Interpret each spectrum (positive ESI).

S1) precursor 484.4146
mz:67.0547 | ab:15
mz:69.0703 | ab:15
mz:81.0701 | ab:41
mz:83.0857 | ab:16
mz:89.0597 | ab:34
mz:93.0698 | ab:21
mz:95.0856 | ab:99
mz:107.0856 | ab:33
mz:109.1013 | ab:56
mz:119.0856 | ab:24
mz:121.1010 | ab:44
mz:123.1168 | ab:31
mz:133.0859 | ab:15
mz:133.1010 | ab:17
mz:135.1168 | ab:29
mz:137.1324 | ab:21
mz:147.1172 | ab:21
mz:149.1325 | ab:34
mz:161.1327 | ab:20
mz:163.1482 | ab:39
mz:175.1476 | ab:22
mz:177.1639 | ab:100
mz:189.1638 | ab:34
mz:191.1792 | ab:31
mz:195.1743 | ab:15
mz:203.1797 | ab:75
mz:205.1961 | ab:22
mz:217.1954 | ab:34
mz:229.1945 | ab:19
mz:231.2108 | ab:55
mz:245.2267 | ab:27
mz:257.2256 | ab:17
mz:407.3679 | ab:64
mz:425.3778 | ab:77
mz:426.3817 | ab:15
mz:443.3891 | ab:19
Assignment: Ion formula C32H54NO2+; adduct and structure open. Likely class: Prenol lipids. Eluted at 5.2 min.
Assigned peaks: m/z 443.3891 C30H51O2+; m/z 425.3778 C30H49O+; m/z 407.3679 C30H47+; m/z 257.2256 C19H29+; m/z 245.2267 C18H29+; m/z 231.2108 C17H27+; m/z 229.1945 C17H25+; m/z 217.1954 C16H25+; m/z 205.1961 C15H25+; m/z 203.1797 C15H23+; m/z 195.1743 C13H23O+; m/z 191.1792 C14H23+; m/z 189.1638 C14H21+; m/z 177.1639 C13H21+; m/z 175.1476 C13H19+; m/z 163.1482 C12H19+; m/z 161.1327 C12H17+; m/z 149.1325 C11H17+; m/z 147.1172 C11H15+; m/z 137.1324 C10H17+; m/z 135.1168 C10H15+; m/z 133.1010 C10H13+; m/z 123.1168 C9H15+; m/z 121.1010 C9H13+; m/z 119.0856 C9H11+; m/z 109.1013 C8H13+; m/z 107.0856 C8H11+; m/z 95.0856 C7H11+; m/z 93.0698 C7H9+; m/z 83.0857 C6H11+; m/z 81.0701 C6H9+; m/z 69.0703 C5H9+; m/z 67.0547 C5H7+

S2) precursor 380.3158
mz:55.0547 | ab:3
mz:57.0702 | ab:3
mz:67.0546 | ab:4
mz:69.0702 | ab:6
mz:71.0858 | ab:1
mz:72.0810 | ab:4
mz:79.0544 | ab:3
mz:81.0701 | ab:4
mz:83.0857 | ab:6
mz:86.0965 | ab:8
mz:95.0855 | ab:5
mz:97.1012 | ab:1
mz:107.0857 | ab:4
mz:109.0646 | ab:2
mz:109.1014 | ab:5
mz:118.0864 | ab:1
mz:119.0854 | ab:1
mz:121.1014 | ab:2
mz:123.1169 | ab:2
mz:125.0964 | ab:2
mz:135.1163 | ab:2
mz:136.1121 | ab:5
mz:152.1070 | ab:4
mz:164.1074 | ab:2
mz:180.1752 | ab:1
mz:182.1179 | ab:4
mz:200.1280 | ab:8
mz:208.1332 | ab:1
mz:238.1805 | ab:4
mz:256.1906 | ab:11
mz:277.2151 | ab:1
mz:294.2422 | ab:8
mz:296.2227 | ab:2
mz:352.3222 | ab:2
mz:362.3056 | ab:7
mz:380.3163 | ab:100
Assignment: C23H42NO3+; most likely C23H41NO3 as [M+H]+. No structure assigned. Eluted at 5.2 min.
Assigned peaks: m/z 380.3163 precursor; m/z 362.3056 C23H40NO2+; m/z 352.3222 C22H42NO2+; m/z 296.2227 C17H30NO3+; m/z 294.2422 C18H32NO2+; m/z 277.2151 C18H29O2+; m/z 256.1906 C14H26NO3+; m/z 238.1805 C14H24NO2+; m/z 208.1332 C12H18NO2+; m/z 200.1280 C10H18NO3+; m/z 182.1179 C10H16NO2+; m/z 180.1752 C12H22N+; m/z 164.1074 C10H14NO+; m/z 152.1070 C9H14NO+; m/z 136.1121 C9H14N+; m/z 135.1163 C10H15+; m/z 125.0964 C8H13O+; m/z 123.1169 C9H15+; m/z 121.1014 C9H13+; m/z 119.0854 C9H11+; m/z 118.0864 C5H12NO2+; m/z 109.1014 C8H13+; m/z 109.0646 C7H9O+; m/z 107.0857 C8H11+; m/z 97.1012 C7H13+; m/z 95.0855 C7H11+; m/z 86.0965 C5H12N+; m/z 83.0857 C6H11+; m/z 81.0701 C6H9+; m/z 79.0544 C6H7+; m/z 72.0810 C4H10N+; m/z 71.0858 C5H11+; m/z 69.0702 C5H9+; m/z 67.0546 C5H7+; m/z 57.0702 C4H9+; m/z 55.0547 C4H7+

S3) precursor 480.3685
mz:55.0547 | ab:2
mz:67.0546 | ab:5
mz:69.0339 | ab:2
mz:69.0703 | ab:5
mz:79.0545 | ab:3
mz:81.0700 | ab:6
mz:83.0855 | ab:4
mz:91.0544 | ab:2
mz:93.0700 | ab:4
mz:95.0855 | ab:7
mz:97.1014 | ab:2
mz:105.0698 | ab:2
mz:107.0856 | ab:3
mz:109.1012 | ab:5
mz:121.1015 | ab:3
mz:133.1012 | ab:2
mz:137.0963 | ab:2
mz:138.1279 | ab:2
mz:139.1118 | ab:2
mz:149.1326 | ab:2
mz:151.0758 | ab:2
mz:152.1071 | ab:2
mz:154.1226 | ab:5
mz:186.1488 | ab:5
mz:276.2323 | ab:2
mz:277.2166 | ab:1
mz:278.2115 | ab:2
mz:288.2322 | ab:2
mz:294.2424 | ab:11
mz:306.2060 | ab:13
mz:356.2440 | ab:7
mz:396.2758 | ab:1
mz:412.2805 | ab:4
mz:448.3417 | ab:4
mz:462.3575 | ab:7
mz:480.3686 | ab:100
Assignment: Best ion formula, uncertain: C28H50NO5+. Eluted at 5.3 min.
Assigned peaks: m/z 480.3686 precursor; m/z 462.3575 C28H48NO4+; m/z 448.3417 C27H46NO4+; m/z 396.2758 C22H38NO5+; m/z 356.2440 C19H34NO5+; m/z 306.2060 C18H28NO3+; m/z 294.2424 C18H32NO2+; m/z 288.2322 C19H30NO+; m/z 278.2115 C17H28NO2+; m/z 277.2166 C18H29O2+; m/z 276.2323 C18H30NO+; m/z 186.1488 C10H20NO2+; m/z 154.1226 C9H16NO+; m/z 152.1071 C9H14NO+; m/z 151.0758 C9H11O2+; m/z 149.1326 C11H17+; m/z 139.1118 C9H15O+; m/z 138.1279 C9H16N+; m/z 137.0963 C9H13O+; m/z 133.1012 C10H13+; m/z 121.1015 C9H13+; m/z 109.1012 C8H13+; m/z 107.0856 C8H11+; m/z 105.0698 C8H9+; m/z 97.1014 C7H13+; m/z 95.0855 C7H11+; m/z 93.0700 C7H9+; m/z 91.0544 C7H7+; m/z 83.0855 C6H11+; m/z 81.0700 C6H9+; m/z 79.0545 C6H7+; m/z 69.0703 C5H9+; m/z 69.0339 C4H5O+; m/z 67.0546 C5H7+; m/z 55.0547 C4H7+

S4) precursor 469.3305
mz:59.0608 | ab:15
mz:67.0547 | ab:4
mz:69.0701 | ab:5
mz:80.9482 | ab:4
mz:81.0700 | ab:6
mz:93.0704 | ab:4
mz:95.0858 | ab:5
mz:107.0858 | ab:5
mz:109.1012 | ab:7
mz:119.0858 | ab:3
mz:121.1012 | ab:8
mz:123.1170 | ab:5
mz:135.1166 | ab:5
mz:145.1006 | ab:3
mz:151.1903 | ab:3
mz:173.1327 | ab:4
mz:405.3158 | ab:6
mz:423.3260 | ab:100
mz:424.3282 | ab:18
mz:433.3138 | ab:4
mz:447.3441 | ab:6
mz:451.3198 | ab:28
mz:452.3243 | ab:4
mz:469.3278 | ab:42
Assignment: Ion formula C30H45O4+; adduct and structure open. Eluted at 5.3 min.
Assigned peaks: m/z 469.3278 precursor; m/z 451.3198 C30H43O3+; m/z 423.3260 C29H43O2+; m/z 405.3158 C29H41O+; m/z 135.1166 C10H15+; m/z 123.1170 C9H15+; m/z 121.1012 C9H13+; m/z 109.1012 C8H13+; m/z 107.0858 C8H11+; m/z 95.0858 C7H11+; m/z 93.0704 C7H9+; m/z 81.0700 C6H9+; m/z 69.0701 C5H9+; m/z 67.0547 C5H7+

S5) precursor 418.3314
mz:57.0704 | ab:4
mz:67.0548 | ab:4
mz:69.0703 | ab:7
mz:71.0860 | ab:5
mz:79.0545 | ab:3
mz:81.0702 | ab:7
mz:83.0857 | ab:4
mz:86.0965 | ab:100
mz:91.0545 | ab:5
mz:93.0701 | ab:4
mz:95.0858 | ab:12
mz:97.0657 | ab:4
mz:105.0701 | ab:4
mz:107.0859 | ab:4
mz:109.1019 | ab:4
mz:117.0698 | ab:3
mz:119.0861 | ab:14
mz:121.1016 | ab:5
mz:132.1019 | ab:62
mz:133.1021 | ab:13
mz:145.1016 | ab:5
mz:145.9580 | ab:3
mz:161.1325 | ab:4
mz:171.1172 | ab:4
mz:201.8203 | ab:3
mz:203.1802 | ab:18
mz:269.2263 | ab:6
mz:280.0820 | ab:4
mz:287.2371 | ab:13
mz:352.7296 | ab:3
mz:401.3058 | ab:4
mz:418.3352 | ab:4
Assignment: C26H44NO3+; most likely C26H43NO3 as [M+H]+. No structure assigned. Likely class: Carboxylic acids and derivatives. Eluted at 5.4 min.
Assigned peaks: m/z 418.3352 precursor; m/z 401.3058 C26H41O3+; m/z 287.2371 C20H31O+; m/z 269.2263 C20H29+; m/z 203.1802 C15H23+; m/z 171.1172 C13H15+; m/z 145.1016 C11H13+; m/z 133.1021 C10H13+; m/z 132.1019 C6H14NO2+; m/z 121.1016 C9H13+; m/z 119.0861 C9H11+; m/z 109.1019 C8H13+; m/z 107.0859 C8H11+; m/z 105.0701 C8H9+; m/z 95.0858 C7H11+; m/z 91.0545 C7H7+; m/z 86.0965 C5H12N+; m/z 83.0857 C6H11+; m/z 81.0702 C6H9+; m/z 71.0860 C5H11+; m/z 69.0703 C5H9+; m/z 67.0548 C5H7+

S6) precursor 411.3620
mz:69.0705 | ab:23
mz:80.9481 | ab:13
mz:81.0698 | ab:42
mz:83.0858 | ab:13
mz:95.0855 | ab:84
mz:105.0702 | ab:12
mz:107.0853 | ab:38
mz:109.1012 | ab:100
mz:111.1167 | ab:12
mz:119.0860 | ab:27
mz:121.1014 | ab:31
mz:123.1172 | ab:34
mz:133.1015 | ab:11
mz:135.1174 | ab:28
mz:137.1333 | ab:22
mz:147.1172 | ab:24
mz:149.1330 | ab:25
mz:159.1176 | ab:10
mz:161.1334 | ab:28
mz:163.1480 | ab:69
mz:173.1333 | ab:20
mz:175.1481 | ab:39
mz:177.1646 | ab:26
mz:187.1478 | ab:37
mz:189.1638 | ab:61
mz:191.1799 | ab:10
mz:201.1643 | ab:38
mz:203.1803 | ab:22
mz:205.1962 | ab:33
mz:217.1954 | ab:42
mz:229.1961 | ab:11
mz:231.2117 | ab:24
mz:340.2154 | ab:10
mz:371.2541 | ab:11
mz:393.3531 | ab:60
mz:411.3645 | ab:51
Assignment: Ion formula C29H47O+; adduct and structure open. Likely class: Prenol lipids. Eluted at 5.4 min.
Assigned peaks: m/z 411.3645 precursor; m/z 393.3531 C29H45+; m/z 231.2117 C17H27+; m/z 229.1961 C17H25+; m/z 217.1954 C16H25+; m/z 205.1962 C15H25+; m/z 203.1803 C15H23+; m/z 201.1643 C15H21+; m/z 191.1799 C14H23+; m/z 189.1638 C14H21+; m/z 187.1478 C14H19+; m/z 177.1646 C13H21+; m/z 175.1481 C13H19+; m/z 173.1333 C13H17+; m/z 163.1480 C12H19+; m/z 161.1334 C12H17+; m/z 159.1176 C12H15+; m/z 149.1330 C11H17+; m/z 147.1172 C11H15+; m/z 137.1333 C10H17+; m/z 135.1174 C10H15+; m/z 133.1015 C10H13+; m/z 123.1172 C9H15+; m/z 121.1014 C9H13+; m/z 119.0860 C9H11+; m/z 111.1167 C8H15+; m/z 109.1012 C8H13+; m/z 107.0853 C8H11+; m/z 105.0702 C8H9+; m/z 95.0855 C7H11+; m/z 83.0858 C6H11+; m/z 81.0698 C6H9+; m/z 69.0705 C5H9+

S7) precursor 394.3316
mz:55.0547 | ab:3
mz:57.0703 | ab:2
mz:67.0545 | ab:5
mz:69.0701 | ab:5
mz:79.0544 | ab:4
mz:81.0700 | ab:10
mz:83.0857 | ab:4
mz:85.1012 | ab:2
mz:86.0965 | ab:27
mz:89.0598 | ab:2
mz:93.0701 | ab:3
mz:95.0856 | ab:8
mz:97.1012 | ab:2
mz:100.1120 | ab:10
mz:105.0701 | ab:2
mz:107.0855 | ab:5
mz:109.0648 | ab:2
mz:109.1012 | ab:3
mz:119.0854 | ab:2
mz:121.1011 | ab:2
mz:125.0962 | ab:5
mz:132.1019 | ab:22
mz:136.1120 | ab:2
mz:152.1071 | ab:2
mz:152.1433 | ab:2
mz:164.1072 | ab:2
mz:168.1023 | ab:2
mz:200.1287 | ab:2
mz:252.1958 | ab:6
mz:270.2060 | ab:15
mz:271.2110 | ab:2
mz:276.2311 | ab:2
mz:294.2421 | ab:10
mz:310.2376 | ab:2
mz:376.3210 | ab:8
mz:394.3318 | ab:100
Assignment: Ion formula C24H44NO3+; adduct and structure open. Eluted at 5.4 min.
Assigned peaks: m/z 394.3318 precursor; m/z 376.3210 C24H42NO2+; m/z 310.2376 C18H32NO3+; m/z 294.2421 C18H32NO2+; m/z 276.2311 C18H30NO+; m/z 270.2060 C15H28NO3+; m/z 252.1958 C15H26NO2+; m/z 200.1287 C10H18NO3+; m/z 168.1023 C9H14NO2+; m/z 164.1072 C10H14NO+; m/z 152.1433 C10H18N+; m/z 152.1071 C9H14NO+; m/z 136.1120 C9H14N+; m/z 132.1019 C6H14NO2+; m/z 125.0962 C8H13O+; m/z 121.1011 C9H13+; m/z 119.0854 C9H11+; m/z 109.1012 C8H13+; m/z 109.0648 C7H9O+; m/z 107.0855 C8H11+; m/z 105.0701 C8H9+; m/z 100.1120 C6H14N+; m/z 97.1012 C7H13+; m/z 95.0856 C7H11+; m/z 93.0701 C7H9+; m/z 86.0965 C5H12N+; m/z 85.1012 C6H13+; m/z 83.0857 C6H11+; m/z 81.0700 C6H9+; m/z 79.0544 C6H7+; m/z 69.0701 C5H9+; m/z 67.0545 C5H7+; m/z 57.0703 C4H9+; m/z 55.0547 C4H7+

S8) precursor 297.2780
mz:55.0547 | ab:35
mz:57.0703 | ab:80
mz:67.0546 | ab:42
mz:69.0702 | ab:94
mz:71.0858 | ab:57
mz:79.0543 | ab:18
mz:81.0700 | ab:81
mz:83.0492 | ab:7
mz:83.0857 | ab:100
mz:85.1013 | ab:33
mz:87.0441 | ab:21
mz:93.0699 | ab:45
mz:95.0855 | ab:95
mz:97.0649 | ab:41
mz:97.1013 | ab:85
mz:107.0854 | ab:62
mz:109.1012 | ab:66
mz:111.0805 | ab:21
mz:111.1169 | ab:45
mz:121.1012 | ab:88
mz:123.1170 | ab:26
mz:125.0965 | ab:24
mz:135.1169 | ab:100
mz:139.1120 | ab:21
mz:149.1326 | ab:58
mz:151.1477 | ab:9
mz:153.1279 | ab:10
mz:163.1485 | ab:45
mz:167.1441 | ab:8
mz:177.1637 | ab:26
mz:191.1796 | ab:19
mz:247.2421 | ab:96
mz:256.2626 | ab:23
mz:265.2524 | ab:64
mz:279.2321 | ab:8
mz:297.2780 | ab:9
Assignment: Ion formula C19H37O2+; adduct and structure open. Likely class: Fatty Acyls. Eluted at 5.4 min.
Assigned peaks: m/z 297.2780 precursor; m/z 265.2524 C18H33O+; m/z 247.2421 C18H31+; m/z 163.1485 C12H19+; m/z 153.1279 C10H17O+; m/z 151.1477 C11H19+; m/z 149.1326 C11H17+; m/z 139.1120 C9H15O+; m/z 135.1169 C10H15+; m/z 125.0965 C8H13O+; m/z 123.1170 C9H15+; m/z 121.1012 C9H13+; m/z 111.1169 C8H15+; m/z 111.0805 C7H11O+; m/z 109.1012 C8H13+; m/z 107.0854 C8H11+; m/z 97.1013 C7H13+; m/z 97.0649 C6H9O+; m/z 95.0855 C7H11+; m/z 93.0699 C7H9+; m/z 87.0441 C4H7O2+; m/z 85.1013 C6H13+; m/z 83.0857 C6H11+; m/z 83.0492 C5H7O+; m/z 81.0700 C6H9+; m/z 79.0543 C6H7+; m/z 71.0858 C5H11+; m/z 69.0702 C5H9+; m/z 67.0546 C5H7+; m/z 57.0703 C4H9+; m/z 55.0547 C4H7+

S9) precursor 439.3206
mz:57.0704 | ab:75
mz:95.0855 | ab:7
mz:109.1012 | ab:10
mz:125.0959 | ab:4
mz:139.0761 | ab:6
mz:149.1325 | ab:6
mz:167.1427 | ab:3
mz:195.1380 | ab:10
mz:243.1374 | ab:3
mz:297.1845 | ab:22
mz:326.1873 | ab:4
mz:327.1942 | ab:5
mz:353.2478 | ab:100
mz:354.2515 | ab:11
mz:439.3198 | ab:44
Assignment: Ion formula C29H43O3+; adduct and structure open. Eluted at 5.5 min.
Assigned peaks: m/z 439.3198 precursor; m/z 353.2478 C24H33O2+; m/z 327.1942 C21H27O3+; m/z 297.1845 C20H25O2+; m/z 195.1380 C12H19O2+; m/z 149.1325 C11H17+; m/z 139.0761 C8H11O2+; m/z 125.0959 C8H13O+; m/z 109.1012 C8H13+; m/z 95.0855 C7H11+; m/z 57.0704 C4H9+

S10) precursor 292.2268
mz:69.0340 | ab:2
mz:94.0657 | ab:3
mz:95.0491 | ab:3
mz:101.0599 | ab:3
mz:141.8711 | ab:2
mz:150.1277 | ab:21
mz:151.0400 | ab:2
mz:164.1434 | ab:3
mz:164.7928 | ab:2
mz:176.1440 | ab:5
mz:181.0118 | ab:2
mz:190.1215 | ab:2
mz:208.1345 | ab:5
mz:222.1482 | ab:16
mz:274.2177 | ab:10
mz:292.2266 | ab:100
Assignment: Ion formula C18H30NO2+; adduct and structure open. Eluted at 5.7 min.
Assigned peaks: m/z 292.2266 precursor; m/z 274.2177 C18H28NO+; m/z 222.1482 C13H20NO2+; m/z 176.1440 C12H18N+; m/z 164.1434 C11H18N+; m/z 150.1277 C10H16N+; m/z 101.0599 C5H9O2+; m/z 95.0491 C6H7O+; m/z 94.0657 C6H8N+; m/z 69.0340 C4H5O+

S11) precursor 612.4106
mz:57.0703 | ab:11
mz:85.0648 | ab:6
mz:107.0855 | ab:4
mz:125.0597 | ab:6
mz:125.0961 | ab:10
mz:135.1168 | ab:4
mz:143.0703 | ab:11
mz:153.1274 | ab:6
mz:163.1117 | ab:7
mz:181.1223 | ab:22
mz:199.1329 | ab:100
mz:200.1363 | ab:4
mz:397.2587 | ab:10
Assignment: C33H58NO9+; most likely C33H54O9 as [M+NH4]+. No structure assigned. Likely class: Macrolides and analogues. Eluted at 5.7 min.
Chance of each structure for C33H54O9 [M+NH4]+: CCC1CC2CCC(O2)C(C)C(=O)OC(CC)CC2CCC(O2)C(C)C(=O)OC(CC)CC2CCC(O2)C(C)C(=O)O1 (in silico), p=16%; other, p=84%
Assigned peaks: m/z 397.2587 C22H37O6+; m/z 199.1329 C11H19O3+; m/z 181.1223 C11H17O2+; m/z 163.1117 C11H15O+; m/z 153.1274 C10H17O+; m/z 143.0703 C7H11O3+; m/z 125.0961 C8H13O+; m/z 125.0597 C7H9O2+; m/z 107.0855 C8H11+; m/z 85.0648 C5H9O+; m/z 57.0703 C4H9+

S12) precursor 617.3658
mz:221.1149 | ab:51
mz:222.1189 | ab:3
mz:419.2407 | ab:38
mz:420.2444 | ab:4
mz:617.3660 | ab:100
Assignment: C33H54NaO9+; most likely C33H54O9 as [M+Na]+. No structure assigned. Likely class: Macrolides and analogues. Eluted at 5.7 min.
Chance of each structure for C33H54O9 [M+Na]+: CCC1CC2CCC(O2)C(C)C(=O)OC(CC)CC2CCC(O2)C(C)C(=O)OC(CC)CC2CCC(O2)C(C)C(=O)O1 (in silico), p=13%; other, p=87%
Assigned peaks: m/z 617.3660 precursor; m/z 221.1149 C11H18NaO3+

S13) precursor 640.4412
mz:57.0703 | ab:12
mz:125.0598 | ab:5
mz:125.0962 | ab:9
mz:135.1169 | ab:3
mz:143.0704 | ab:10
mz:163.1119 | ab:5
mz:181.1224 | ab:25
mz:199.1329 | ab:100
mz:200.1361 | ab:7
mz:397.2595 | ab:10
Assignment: C35H62NO9+; most likely C35H58O9 as [M+NH4]+. No structure assigned. Eluted at 5.7 min.
Assigned peaks: m/z 397.2595 C22H37O6+; m/z 199.1329 C11H19O3+; m/z 181.1224 C11H17O2+; m/z 163.1119 C11H15O+; m/z 143.0704 C7H11O3+; m/z 125.0962 C8H13O+; m/z 125.0598 C7H9O2+; m/z 57.0703 C4H9+

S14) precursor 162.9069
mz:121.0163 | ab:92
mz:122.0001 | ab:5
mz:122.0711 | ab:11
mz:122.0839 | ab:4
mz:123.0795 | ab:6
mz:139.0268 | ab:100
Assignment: Unassigned. Eluted at 5.7 min.

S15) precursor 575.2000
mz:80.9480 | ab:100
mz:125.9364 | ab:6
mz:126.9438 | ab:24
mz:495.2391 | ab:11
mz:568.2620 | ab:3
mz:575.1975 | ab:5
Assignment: No confident match or formula. Eluted at 5.8 min.

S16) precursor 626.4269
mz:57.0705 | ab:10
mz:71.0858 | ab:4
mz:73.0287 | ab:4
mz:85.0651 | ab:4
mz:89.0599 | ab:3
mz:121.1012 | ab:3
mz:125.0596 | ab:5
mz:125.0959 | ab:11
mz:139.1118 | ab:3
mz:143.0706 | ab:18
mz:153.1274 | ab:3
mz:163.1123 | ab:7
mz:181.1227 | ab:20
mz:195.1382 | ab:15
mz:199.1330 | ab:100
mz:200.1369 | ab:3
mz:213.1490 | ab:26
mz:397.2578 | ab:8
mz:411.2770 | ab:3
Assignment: C34H60NO9+; most likely C34H56O9 as [M+NH4]+. No structure assigned. Likely class: Macrolides and analogues. Eluted at 5.9 min.
Chance of each structure for C34H56O9 [M+NH4]+: CCC1CC2CCC(O2)C(C)C(=O)OC(C(C)C)CC2CCC(O2)C(C)C(=O)OC(CC)CC2CCC(O2)C(C)C(=O)O1 (in silico), p=7%; CCC1CC2CCC(O2)C(CC)C(=O)OC(CC)CC2CCC(O2)C(C)C(=O)OC(CC)CC2CCC(O2)C(C)C(=O)O1 (in silico), p=3%; other, p=90%
Assigned peaks: m/z 397.2578 C22H37O6+; m/z 213.1490 C12H21O3+; m/z 199.1330 C11H19O3+; m/z 195.1382 C12H19O2+; m/z 181.1227 C11H17O2+; m/z 163.1123 C11H15O+; m/z 143.0706 C7H11O3+; m/z 125.0959 C8H13O+; m/z 125.0596 C7H9O2+; m/z 57.0705 C4H9+

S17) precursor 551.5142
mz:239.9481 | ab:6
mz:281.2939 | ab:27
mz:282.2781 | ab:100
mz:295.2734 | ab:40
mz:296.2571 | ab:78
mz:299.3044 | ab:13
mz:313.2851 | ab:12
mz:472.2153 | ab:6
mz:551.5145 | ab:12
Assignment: Best ion formula, uncertain: C34H67N2O3+. Eluted at 6.3 min.
Assigned peaks: m/z 551.5145 precursor; m/z 313.2851 C18H37N2O2+; m/z 299.3044 C18H39N2O+; m/z 296.2571 C18H34NO2+; m/z 295.2734 C18H35N2O+; m/z 282.2781 C18H36NO+; m/z 281.2939 C18H37N2+

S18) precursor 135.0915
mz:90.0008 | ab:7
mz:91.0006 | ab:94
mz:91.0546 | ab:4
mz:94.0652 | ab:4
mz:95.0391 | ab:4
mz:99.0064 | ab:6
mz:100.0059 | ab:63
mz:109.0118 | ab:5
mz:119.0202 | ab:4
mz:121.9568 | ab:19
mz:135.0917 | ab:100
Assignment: Unassigned. Eluted at 7.1 min.

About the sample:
Source given for the study: environmental samples
Instrument: Q Exactive
Preparation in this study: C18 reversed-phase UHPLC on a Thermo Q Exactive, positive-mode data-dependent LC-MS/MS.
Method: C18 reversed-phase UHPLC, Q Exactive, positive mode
Dataset: EMP 500 Metabolomics
Repository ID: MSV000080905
